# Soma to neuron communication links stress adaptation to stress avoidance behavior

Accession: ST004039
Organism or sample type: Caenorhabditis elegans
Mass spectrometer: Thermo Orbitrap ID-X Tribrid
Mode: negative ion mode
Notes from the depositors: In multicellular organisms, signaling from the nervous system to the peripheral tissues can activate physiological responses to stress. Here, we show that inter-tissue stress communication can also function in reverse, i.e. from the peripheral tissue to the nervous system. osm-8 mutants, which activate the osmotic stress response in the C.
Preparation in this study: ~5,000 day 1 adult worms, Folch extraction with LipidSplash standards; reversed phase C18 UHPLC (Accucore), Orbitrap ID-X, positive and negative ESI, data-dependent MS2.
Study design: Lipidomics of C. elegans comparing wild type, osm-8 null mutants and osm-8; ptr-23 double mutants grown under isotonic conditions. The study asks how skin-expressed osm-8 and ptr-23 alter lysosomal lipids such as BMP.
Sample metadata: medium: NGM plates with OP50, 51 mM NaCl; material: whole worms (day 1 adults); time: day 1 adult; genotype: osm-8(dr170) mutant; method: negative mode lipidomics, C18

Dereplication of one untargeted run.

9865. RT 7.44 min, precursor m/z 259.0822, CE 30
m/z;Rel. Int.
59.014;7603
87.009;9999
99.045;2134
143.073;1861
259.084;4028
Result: The ion is C11H15O7-.
Peak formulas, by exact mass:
259.084 C11H15O7- (precursor)
99.045 C5H7O2- loss of C6H8O5
87.009 C3H3O3- loss of C8H12O4
59.014 C2H3O2-

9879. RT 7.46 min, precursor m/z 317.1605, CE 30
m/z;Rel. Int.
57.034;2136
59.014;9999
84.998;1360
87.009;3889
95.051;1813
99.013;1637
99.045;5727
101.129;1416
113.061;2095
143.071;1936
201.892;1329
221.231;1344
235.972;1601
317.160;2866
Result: The ion is C15H25O7-.
Peak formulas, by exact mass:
317.160 C15H25O7- (precursor)
143.071 C7H11O3- loss of C8H14O4
113.061 C6H9O2-
99.045 C5H7O2-
95.051 C6H7O-
87.009 C3H3O3-
59.014 C2H3O2-
57.034 C3H5O-

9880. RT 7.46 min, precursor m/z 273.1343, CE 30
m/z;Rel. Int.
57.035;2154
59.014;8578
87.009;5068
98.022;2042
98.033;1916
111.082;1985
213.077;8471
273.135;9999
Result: The ion is C13H21O6-.
Peak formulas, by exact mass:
273.135 C13H21O6- (precursor)
213.077 C10H13O5- loss of C3H8O
111.082 C7H11O- loss of C6H10O5
87.009 C3H3O3- loss of C10H18O3
59.014 C2H3O2-
57.035 C3H5O-

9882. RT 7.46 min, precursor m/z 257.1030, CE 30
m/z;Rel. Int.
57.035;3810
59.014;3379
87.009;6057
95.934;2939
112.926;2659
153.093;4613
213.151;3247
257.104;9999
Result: The ion is C12H17O6-.
Peak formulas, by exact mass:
257.104 C12H17O6- (precursor)
153.093 C9H13O2- loss of C3H4O4
87.009 C3H3O3- loss of C9H14O3
59.014 C2H3O2- loss of C10H14O4
57.035 C3H5O-

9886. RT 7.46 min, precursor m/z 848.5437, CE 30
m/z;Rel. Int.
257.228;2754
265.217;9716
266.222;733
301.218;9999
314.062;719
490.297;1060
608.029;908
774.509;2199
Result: Level 3: PC 17:2_20:5 | C45H76NO8P | [M+CH3COO]-.
Peak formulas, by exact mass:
774.509 C44H73NO8P- loss of C3H6O2
301.218 C20H29O2-
265.217 C17H29O2-
257.228 C19H29-

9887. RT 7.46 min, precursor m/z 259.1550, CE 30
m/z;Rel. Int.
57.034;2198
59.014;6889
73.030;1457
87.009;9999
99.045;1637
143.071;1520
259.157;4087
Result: The ion is C13H23O5-.
Peak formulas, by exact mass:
259.157 C13H23O5- (precursor)
143.071 C7H11O3- loss of C6H12O2
99.045 C5H7O2- loss of C8H16O3
87.009 C3H3O3- loss of C10H20O2
73.030 C3H5O2- loss of C10H18O3
59.014 C2H3O2-
57.034 C3H5O-

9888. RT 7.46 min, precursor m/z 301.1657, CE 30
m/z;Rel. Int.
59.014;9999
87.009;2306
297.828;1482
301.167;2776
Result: The ion is C15H25O6-.
Peak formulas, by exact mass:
301.167 C15H25O6- (precursor)
87.009 C3H3O3-
59.014 C2H3O2-

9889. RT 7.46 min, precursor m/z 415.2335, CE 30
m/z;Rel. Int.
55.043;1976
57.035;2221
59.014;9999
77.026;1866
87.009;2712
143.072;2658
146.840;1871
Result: The ion is C21H35O8-.
Peak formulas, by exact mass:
143.072 C7H11O3-
87.009 C3H3O3-
59.014 C2H3O2-
57.035 C3H5O-
